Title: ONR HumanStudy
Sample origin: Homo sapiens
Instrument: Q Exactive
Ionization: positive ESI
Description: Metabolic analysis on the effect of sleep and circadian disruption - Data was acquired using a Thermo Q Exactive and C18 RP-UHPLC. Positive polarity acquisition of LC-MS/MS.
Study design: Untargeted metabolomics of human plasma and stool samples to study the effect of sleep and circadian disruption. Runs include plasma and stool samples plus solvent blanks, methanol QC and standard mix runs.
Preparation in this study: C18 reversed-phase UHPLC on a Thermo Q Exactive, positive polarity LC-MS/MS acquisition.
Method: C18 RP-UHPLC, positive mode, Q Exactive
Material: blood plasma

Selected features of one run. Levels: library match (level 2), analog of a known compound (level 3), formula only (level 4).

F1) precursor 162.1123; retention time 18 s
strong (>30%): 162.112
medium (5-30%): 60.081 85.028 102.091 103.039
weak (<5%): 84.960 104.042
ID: Ion formula C7H16NO3+; adduct and structure open. Estimated probability 1.00.
Annotated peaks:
- 162.112 C7H16NO3+ precursor
- 103.039 C4H7O3+ loss of C3H9N
- 102.091 C5H12NO+ loss of C2H4O2
- 85.028 C4H5O2+ loss of C3H11NO
- 60.081 C3H10N+

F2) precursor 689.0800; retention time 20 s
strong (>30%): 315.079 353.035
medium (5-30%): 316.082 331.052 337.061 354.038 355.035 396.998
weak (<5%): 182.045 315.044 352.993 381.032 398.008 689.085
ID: No confident match or formula.

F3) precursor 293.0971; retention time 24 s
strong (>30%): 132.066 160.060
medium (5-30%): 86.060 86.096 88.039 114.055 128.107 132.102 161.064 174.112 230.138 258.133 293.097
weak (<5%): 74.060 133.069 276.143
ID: [M+H]+, C10H16N2O8, O=C(O)CN(CCN(CC(=O)O)CC(=O)O)CC(=O)O, EDTA [level 2].
Annotated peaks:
- 293.097 C10H17N2O8+ precursor
- 160.060 C6H10NO4+ (piece *CCN(CC(=O)O)CC(=O)O)
- 132.066 C5H10NO3+
- 114.055 C5H8NO2+
- 88.039 C3H6NO2+
- 86.060 C4H8NO+
- 74.060 C3H8NO+

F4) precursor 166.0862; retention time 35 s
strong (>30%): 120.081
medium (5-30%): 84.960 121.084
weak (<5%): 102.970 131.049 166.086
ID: C9H11NO2, seen as [M+H]+. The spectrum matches Phenylalanine, O=C(O)C(N)Cc1ccccc1 (MSI level 2).
Annotated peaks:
- 166.086 C9H12NO2+ precursor
- 131.049 C9H7O+ loss of H2O + NH3
- 120.081 C8H10N+ loss of CH2O2

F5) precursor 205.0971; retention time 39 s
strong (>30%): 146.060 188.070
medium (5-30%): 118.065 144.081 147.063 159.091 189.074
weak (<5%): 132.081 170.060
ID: C11H12N2O2, seen as [M+H]+. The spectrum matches Tryptophan, NC(Cc1c[nH]c2ccccc12)C(=O)O (MSI level 2). Could also be O=C(O)CNCc1c[nH]c2ccccc12.
Annotated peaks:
- 188.070 C11H10NO2+ loss of NH3
- 170.060 C11H8NO+ loss of H2O + NH3
- 159.091 C10H11N2+ loss of CH2O2
- 146.060 C9H8NO+ loss of C2H5NO
- 144.081 C10H10N+ loss of CH3NO2
- 132.081 C9H10N+ loss of C2H3NO2
- 118.065 C8H8N+ loss of C3H5NO2

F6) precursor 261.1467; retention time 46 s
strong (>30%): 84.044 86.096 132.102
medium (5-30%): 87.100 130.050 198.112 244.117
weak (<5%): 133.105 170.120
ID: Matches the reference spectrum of gamma-Glutamylleucine. Formula C11H20N2O5, ion [M+H]+, structure CC(C)CC(NC(=O)CCC(N)C(=O)O)C(=O)O. A positional isomer or stereoisomer could give the same spectrum.
Annotated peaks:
- 244.117 C11H18NO5+ loss of NH3
- 198.112 C10H16NO3+ loss of CH5NO2
- 132.102 C6H14NO2+
- 130.050 C5H8NO3+
- 86.096 C5H12N+
- 84.044 C4H6NO+

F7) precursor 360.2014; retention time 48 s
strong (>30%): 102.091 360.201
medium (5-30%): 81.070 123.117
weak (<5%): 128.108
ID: C17H30NO7+; most likely C17H29NO7 as [M+H]+. No structure assigned. Estimated probability 0.92.
Annotated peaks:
- 360.201 C17H30NO7+ precursor
- 123.117 C9H15+
- 102.091 C5H12NO+
- 81.070 C6H9+
Structure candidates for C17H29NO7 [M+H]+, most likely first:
- CC1(C)CC(OC(=O)CC(CC(=O)O)C(=O)O)CC(C)(C)N1CCO (in silico) (0.13)
- not listed (0.87)

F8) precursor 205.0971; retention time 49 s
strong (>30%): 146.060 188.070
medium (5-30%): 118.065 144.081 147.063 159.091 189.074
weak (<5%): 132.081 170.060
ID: Tryptophan, C11H12N2O2, [M+H]+, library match (level 2). SMILES NC(Cc1c[nH]c2ccccc12)C(=O)O Could also be O=C(O)CNCc1c[nH]c2ccccc12.
Annotated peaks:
- 188.070 C11H10NO2+ loss of NH3
- 170.060 C11H8NO+ loss of H2O + NH3
- 159.091 C10H11N2+ loss of CH2O2
- 146.060 C9H8NO+ loss of C2H5NO
- 144.081 C10H10N+ loss of CH3NO2
- 132.081 C9H10N+ loss of C2H3NO2
- 118.065 C8H8N+ loss of C3H5NO2

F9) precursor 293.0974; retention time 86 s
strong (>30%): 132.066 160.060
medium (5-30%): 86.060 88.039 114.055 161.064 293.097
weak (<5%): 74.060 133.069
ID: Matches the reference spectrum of EDTA. Formula C10H16N2O8, ion [M+H]+, structure O=C(O)CN(CCN(CC(=O)O)CC(=O)O)CC(=O)O.
Annotated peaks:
- 293.097 C10H17N2O8+ precursor
- 160.060 C6H10NO4+ (piece *CCN(CC(=O)O)CC(=O)O)
- 132.066 C5H10NO3+
- 114.055 C5H8NO2+
- 88.039 C3H6NO2+
- 86.060 C4H8NO+
- 74.060 C3H8NO+

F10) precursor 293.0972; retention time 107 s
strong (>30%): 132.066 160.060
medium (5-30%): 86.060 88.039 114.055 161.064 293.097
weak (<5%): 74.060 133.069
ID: EDTA, C10H16N2O8, [M+H]+, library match (level 2). SMILES O=C(O)CN(CCN(CC(=O)O)CC(=O)O)CC(=O)O.
Annotated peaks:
- 293.097 C10H17N2O8+ precursor
- 160.060 C6H10NO4+ (piece *CCN(CC(=O)O)CC(=O)O)
- 132.066 C5H10NO3+
- 114.055 C5H8NO2+
- 88.039 C3H6NO2+
- 86.060 C4H8NO+
- 74.060 C3H8NO+

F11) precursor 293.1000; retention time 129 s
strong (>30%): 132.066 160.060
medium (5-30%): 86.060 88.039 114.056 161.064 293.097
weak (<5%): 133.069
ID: [M+H]+, C10H16N2O8, O=C(O)CN(CCN(CC(=O)O)CC(=O)O)CC(=O)O, EDTA [level 2].
Annotated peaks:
- 293.097 C10H17N2O8+ precursor
- 160.060 C6H10NO4+ (piece *CCN(CC(=O)O)CC(=O)O)
- 132.066 C5H10NO3+
- 114.056 C5H8NO2+
- 88.039 C3H6NO2+
- 86.060 C4H8NO+

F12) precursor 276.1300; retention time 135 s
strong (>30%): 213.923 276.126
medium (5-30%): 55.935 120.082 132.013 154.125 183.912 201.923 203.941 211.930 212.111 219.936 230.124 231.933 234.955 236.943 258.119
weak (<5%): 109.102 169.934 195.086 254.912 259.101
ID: Unassigned.

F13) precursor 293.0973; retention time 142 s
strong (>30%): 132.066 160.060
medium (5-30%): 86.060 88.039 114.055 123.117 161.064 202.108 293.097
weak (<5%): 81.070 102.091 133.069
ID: C10H16N2O8, seen as [M+H]+. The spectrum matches EDTA, O=C(O)CN(CCN(CC(=O)O)CC(=O)O)CC(=O)O (MSI level 2).
Annotated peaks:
- 293.097 C10H17N2O8+ precursor
- 160.060 C6H10NO4+ (piece *CCN(CC(=O)O)CC(=O)O)
- 132.066 C5H10NO3+
- 114.055 C5H8NO2+
- 88.039 C3H6NO2+
- 86.060 C4H8NO+

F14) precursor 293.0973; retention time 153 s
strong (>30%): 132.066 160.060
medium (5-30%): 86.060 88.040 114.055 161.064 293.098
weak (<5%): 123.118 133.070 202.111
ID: Putatively EDTA (C10H16N2O8, [M+H]+): O=C(O)CN(CCN(CC(=O)O)CC(=O)O)CC(=O)O.
Annotated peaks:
- 293.098 C10H17N2O8+ precursor
- 160.060 C6H10NO4+ (piece *CCN(CC(=O)O)CC(=O)O)
- 132.066 C5H10NO3+
- 114.055 C5H8NO2+
- 88.040 C3H6NO2+
- 86.060 C4H8NO+

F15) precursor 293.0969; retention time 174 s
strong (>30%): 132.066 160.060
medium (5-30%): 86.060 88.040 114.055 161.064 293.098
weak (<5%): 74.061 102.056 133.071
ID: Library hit: EDTA; C10H16N2O8; [M+H]+; O=C(O)CN(CCN(CC(=O)O)CC(=O)O)CC(=O)O.
Annotated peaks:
- 293.098 C10H17N2O8+ precursor
- 160.060 C6H10NO4+ (piece *CCN(CC(=O)O)CC(=O)O)
- 132.066 C5H10NO3+
- 114.055 C5H8NO2+
- 102.056 C4H8NO2+
- 88.040 C3H6NO2+
- 86.060 C4H8NO+

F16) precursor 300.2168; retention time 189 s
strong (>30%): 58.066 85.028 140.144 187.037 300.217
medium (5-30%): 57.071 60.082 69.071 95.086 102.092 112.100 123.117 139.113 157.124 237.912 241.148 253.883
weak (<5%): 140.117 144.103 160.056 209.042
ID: Ion formula C16H30NO4+; adduct and structure open. Estimated probability 0.99.
Annotated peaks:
- 300.217 C16H30NO4+ precursor
- 157.124 C9H17O2+
- 140.144 C9H18N+
- 123.117 C9H15+
- 102.092 C5H12NO+
- 95.086 C7H11+
- 85.028 C4H5O2+
- 69.071 C5H9+
- 60.082 C3H10N+
- 58.066 C3H8N+
- 57.071 C4H9+

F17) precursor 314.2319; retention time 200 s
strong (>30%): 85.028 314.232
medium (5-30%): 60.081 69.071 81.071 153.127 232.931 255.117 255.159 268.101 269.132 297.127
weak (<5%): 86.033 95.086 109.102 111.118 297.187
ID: acylcarnitine; CAR 10:1; C17H31NO4; [M+H]+.
Annotated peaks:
- 314.232 C17H32NO4+ precursor
- 255.159 C14H23O4+ loss of C3H9N
- 153.127 C10H17O+
- 109.102 C8H13+
- 85.028 C4H5O2+
- 81.071 C6H9+
- 69.071 C5H9+
- 60.081 C3H10N+

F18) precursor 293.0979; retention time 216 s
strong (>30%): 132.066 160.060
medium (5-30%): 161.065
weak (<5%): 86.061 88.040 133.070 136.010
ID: EDTA, C10H16N2O8, [M+H]+, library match (level 2). SMILES O=C(O)CN(CCN(CC(=O)O)CC(=O)O)CC(=O)O.
Annotated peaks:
- 160.060 C6H10NO4+ (piece *CCN(CC(=O)O)CC(=O)O)
- 132.066 C5H10NO3+
- 88.040 C3H6NO2+
- 86.061 C4H8NO+

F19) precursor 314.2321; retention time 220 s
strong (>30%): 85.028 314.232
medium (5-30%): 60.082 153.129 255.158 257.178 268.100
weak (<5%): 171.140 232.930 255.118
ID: Level 3: CAR 10:1 | C17H31NO4 | [M+H]+.
Annotated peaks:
- 314.232 C17H32NO4+ precursor
- 255.158 C14H23O4+ loss of C3H9N
- 85.028 C4H5O2+
- 60.082 C3H10N+

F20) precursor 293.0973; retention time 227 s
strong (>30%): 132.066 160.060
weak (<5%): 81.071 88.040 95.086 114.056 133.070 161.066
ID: [M+H]+ of EDTA (C10H16N2O8); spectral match. O=C(O)CN(CCN(CC(=O)O)CC(=O)O)CC(=O)O.
Annotated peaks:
- 160.060 C6H10NO4+ (piece *CCN(CC(=O)O)CC(=O)O)
- 132.066 C5H10NO3+
- 114.056 C5H8NO2+
- 88.040 C3H6NO2+

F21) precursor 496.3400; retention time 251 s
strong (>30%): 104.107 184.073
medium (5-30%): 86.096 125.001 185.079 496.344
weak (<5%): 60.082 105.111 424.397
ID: lysophosphatidylcholine; LPC 16:0; C24H50NO7P; [M+H]+. Branching and the place of the chain on the backbone are not determined.
Annotated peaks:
- 496.344 C24H51NO7P+ precursor
- 184.073 C5H15NO4P+
- 125.001 C2H6O4P+
- 104.107 C5H14NO+
- 86.096 C5H12N+

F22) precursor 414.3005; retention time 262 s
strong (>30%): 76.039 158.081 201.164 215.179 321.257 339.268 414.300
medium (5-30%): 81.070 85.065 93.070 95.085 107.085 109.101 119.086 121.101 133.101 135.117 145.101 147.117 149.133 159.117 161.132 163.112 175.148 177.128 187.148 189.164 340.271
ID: Ion formula C26H40NO3+; adduct and structure open. May be an in-source fragment. Estimated probability 1.00.
Annotated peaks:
- 414.300 C26H40NO3+ precursor
- 339.268 C24H35O+ loss of C2H5NO2
- 321.257 C24H33+ loss of C2H7NO3
- 215.179 C16H23+
- 201.164 C15H21+
- 189.164 C14H21+
- 187.148 C14H19+
- 177.128 C12H17O+
- 175.148 C13H19+
- 163.112 C11H15O+
- 161.132 C12H17+
- 159.117 C12H15+
- 158.081 C7H12NO3+
- 149.133 C11H17+
- 147.117 C11H15+
- 145.101 C11H13+
- 135.117 C10H15+
- 133.101 C10H13+
- 121.101 C9H13+
- 119.086 C9H11+
- 109.101 C8H13+
- 107.085 C8H11+
- 95.085 C7H11+
- 93.070 C7H9+
- 85.065 C5H9O+
- 81.070 C6H9+
- 76.039 C2H6NO2+
